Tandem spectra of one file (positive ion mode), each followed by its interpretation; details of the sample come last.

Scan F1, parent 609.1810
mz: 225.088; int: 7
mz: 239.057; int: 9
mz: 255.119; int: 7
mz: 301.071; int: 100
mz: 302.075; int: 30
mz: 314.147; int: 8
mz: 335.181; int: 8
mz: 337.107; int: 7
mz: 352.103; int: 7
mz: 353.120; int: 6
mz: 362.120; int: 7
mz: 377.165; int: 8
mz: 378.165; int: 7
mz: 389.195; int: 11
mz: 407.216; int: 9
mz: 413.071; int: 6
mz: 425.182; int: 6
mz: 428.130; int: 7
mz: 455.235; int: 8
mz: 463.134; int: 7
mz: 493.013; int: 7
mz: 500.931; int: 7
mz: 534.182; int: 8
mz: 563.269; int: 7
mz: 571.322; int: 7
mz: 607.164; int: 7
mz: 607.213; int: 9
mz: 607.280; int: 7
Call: Ion formula C28H33O15+; adduct and structure open. Class: Flavonoids. Confidence 0.99. It comes off at 3.6 min.
Assigned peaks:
- 425.182 = C21H29O9+
- 413.071 = C17H17O12+
- 389.195 = C22H29O6+
- 337.107 = C20H17O5+
- 301.071 = C16H13O6+

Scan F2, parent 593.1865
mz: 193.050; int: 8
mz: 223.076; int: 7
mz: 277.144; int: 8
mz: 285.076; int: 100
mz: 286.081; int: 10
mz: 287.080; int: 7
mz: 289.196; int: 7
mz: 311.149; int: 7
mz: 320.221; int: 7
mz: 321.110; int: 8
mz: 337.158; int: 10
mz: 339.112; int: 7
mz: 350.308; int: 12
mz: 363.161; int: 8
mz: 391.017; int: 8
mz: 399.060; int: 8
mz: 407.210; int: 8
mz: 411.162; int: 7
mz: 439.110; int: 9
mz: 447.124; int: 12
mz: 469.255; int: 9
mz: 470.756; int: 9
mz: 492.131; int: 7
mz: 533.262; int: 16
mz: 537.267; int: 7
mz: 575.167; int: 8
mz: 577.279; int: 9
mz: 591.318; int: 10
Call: Ion formula C28H33O14+; adduct and structure open. Confidence 0.95. It comes off at 4.0 min.
Chance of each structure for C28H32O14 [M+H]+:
- 10% Acacetin-7-O-rutinoside, COc1ccc(-c2cc(=O)c3c(O)cc(OC4OC(COC5OC(C)C(O)C(O)C5O)C(O)C(O)C4O)cc3o2)cc1
- 90% something else
Assigned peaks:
- 337.158 = C25H21O+
- 321.110 = C20H17O4+
- 311.149 = C16H23O6+
- 289.196 = C22H25+
- 285.076 = C16H13O5+
- 277.144 = C16H21O4+
- 223.076 = C15H11O2+
- 193.050 = C10H9O4+

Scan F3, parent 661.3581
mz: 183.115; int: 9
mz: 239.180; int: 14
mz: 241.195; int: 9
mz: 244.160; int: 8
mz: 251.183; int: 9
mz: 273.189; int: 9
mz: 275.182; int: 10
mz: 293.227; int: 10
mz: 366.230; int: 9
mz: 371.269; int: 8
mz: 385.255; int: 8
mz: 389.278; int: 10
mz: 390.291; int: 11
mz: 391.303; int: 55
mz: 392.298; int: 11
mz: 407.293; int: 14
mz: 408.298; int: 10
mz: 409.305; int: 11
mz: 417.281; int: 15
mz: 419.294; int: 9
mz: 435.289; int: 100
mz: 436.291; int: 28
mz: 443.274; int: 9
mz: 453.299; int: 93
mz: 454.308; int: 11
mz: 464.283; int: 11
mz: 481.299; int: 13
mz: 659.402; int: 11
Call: Ion formula C36H53O11+; adduct and structure open. Confidence 0.90. It comes off at 5.1 min.
Assigned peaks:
- 481.299 = C23H45O10+
- 454.308 = C29H42O4+•
- 453.299 = C29H41O4+
- 435.289 = C29H39O3+
- 419.294 = C29H39O2+
- 407.293 = C28H39O2+
- 390.291 = C28H38O+•
- 293.227 = C22H29+
- 241.195 = C18H25+
- 239.180 = C18H23+

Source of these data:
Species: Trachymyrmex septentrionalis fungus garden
MS platform: maXis
Sample: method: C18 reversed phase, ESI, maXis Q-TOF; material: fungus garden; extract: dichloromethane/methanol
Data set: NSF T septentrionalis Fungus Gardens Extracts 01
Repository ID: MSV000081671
